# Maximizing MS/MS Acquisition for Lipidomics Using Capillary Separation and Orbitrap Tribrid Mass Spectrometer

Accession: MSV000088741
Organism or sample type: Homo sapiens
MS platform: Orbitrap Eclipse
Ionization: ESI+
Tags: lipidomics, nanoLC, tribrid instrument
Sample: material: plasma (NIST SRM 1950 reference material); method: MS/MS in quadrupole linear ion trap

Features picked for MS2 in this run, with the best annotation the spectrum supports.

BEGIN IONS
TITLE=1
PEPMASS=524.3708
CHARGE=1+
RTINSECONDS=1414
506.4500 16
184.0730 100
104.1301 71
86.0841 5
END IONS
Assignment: Ion formula C26H55NO7P+; adduct and structure open. Class: Glycerophospholipids. Estimated probability 1.00.
Assigned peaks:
  184.0730 C5H15NO4P+

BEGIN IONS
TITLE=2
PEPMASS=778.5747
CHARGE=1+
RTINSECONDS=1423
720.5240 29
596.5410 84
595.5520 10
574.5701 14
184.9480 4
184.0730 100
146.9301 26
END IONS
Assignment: Ion formula probably C45H81NO7P+. Estimated probability 0.79.
Assigned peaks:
  184.0730 C5H15NO4P+

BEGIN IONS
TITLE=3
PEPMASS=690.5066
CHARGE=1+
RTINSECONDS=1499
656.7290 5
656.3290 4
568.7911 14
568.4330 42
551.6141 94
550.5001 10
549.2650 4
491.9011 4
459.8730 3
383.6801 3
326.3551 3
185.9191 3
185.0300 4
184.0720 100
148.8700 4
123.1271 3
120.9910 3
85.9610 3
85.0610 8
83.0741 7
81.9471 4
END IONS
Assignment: PC 29:1, C37H72NO8P, [M+H]+; phosphatidylcholine by its class-specific fragments. Sum composition; the individual chains are not resolved.
Assigned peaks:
  184.0720 C5H15NO4P+

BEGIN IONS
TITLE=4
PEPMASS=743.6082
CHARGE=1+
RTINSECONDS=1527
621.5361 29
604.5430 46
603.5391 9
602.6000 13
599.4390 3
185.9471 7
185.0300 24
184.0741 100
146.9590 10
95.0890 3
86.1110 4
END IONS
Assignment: Fragments are those of a sphingomyelin. Mass fits SM 37:2;O2, C42H83N2O6P, as [M+H]+.
Assigned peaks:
  146.9590 C2N2O4P+
  604.5430 C35H75NO4P+
  621.5361 C39H74O3P+

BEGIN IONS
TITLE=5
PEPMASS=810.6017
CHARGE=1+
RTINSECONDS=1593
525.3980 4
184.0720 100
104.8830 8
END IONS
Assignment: Fragments are those of a phosphatidylcholine. Mass fits PC 38:4, C46H84NO8P, as [M+H]+.
Assigned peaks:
  184.0720 C5H15NO4P+

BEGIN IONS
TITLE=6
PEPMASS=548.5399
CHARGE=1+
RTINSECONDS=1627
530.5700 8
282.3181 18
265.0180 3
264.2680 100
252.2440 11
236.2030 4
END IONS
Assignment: Head-group and chain ions give ceramide: Cer 18:1;O2/18:0, C36H71NO3, [M+H-H2O]+.
Assigned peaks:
  264.2680 C18H34N+

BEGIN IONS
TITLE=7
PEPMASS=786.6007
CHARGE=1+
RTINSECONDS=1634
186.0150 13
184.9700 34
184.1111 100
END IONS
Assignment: Ion formula C44H85NO8P+; adduct and structure open. Estimated probability 0.92.
Assigned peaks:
  184.1111 C13H14N+
  186.0150 C3H9NO6P+

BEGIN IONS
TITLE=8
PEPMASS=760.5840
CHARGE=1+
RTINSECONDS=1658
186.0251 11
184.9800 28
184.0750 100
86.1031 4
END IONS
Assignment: Lipid PC 34:1 (C42H82NO8P, [M+H]+); chains and positions are not fixed. Estimated probability 1.00.
Assigned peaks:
  184.0750 C12H10NO+

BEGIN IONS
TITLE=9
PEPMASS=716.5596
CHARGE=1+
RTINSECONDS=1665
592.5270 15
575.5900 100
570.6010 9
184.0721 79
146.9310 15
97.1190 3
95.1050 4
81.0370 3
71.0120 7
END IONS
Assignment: Level 3: PC O-32:2 | C40H78NO7P | [M+H]+.
Assigned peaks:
  71.0120 C3H3O2+
  184.0721 C5H15NO4P+
  592.5270 C37H70NO4+

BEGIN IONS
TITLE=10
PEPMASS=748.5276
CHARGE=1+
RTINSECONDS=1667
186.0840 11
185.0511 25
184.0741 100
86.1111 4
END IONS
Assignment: The ion is best explained as C43H75NO7P+.

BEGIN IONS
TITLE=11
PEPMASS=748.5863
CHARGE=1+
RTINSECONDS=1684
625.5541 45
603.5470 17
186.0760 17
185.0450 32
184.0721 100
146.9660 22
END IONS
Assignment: phosphatidylcholine; PC 33:0; C41H82NO8P; [M+H]+.
Assigned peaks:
  184.0721 C5H15NO4P+
  603.5470 C36H76O4P+

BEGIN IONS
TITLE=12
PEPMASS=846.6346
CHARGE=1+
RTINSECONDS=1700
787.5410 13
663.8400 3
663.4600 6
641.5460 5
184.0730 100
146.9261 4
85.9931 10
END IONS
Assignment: Lipid: PC O-42:7 (C50H88NO7P, [M+H]+).
Assigned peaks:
  184.0730 C5H15NO4P+

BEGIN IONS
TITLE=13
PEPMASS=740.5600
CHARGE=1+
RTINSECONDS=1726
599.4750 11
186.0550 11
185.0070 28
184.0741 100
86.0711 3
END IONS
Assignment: ether phosphatidylcholine; PC O-34:4; C42H78NO7P; [M+H]+.
Assigned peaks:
  186.0550 C11H8NO2+

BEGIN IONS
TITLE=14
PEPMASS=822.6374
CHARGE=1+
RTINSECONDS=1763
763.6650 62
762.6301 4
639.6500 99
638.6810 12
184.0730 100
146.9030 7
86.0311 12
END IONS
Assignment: Level 3: PC O-40:5 | C48H88NO7P | [M+H]+. Sum composition; the individual chains are not resolved.
Assigned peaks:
  184.0730 C5H15NO4P+

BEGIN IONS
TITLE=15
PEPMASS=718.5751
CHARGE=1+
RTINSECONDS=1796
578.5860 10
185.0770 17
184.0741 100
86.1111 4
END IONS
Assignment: [M+H]+ of PC O-32:1, C40H80NO7P (rule-based lipid annotation).
Assigned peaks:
  578.5860 C38H76NO2+

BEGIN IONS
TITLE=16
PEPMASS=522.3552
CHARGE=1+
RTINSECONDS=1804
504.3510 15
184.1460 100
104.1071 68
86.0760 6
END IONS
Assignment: Ion formula C26H53NO7P+; adduct and structure open. Estimated probability 0.96.
Assigned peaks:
  104.1071 C5H14NO+

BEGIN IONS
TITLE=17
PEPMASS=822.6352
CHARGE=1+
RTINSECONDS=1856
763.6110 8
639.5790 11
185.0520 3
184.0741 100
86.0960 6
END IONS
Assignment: [M+H]+ of PC O-40:5, C48H88NO7P (rule-based lipid annotation).
Assigned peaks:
  86.0960 C5H12N+

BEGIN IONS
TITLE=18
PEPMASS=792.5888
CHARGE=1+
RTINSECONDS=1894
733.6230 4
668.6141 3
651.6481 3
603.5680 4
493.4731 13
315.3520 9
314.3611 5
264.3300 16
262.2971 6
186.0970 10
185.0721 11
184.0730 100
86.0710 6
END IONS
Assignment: Lipid: PC O-38:6 (C46H82NO7P, [M+H]+).
Assigned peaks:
  184.0730 C5H15NO4P+
  603.5680 C40H75O3+
